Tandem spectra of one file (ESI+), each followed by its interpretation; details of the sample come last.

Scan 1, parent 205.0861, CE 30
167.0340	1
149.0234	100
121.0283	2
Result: Ion formula C12H13O3+; adduct and structure open. May be an in-source fragment. Confidence 0.92. Retention 12.8 min.
Assigned peaks: 149.0234 C8H5O3+

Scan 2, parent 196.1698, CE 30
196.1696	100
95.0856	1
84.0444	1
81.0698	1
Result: Ion formula C12H22NO+; adduct and structure open. Confidence 1.00. Retention 12.8 min.
Assigned peaks: 196.1696 C12H22NO+ (precursor) | 95.0856 C7H11+ | 84.0444 C4H6NO+ | 81.0698 C6H9+

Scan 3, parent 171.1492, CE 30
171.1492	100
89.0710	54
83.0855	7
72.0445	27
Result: C9H19N2O+; most likely C9H18N2O as [M+H]+. No structure assigned. Confidence 0.90. Retention 12.8 min.
Assigned peaks: 171.1492 C9H19N2O+ (precursor) | 89.0710 C3H9N2O+ | 83.0855 C6H11+ | 72.0445 C3H6NO+
Structure candidates for C9H18N2O [M+H]+, most likely first: 3-Cyclohexyl-1,1-dimethylurea, CN(C)C(=O)NC1CCCCC1 0.14 | something else 0.86

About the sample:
Organism: Homo sapiens
Mass spectrometer: Thermo Q Exactive HF hybrid Orbitrap
Genotype: wild type
Material: iPSC-derived cardiomyocytes
Time: 12 days
Method: reversed phase C18, positive mode
Treatment: fatty acid supplementation
Mass range: lowmz
Study: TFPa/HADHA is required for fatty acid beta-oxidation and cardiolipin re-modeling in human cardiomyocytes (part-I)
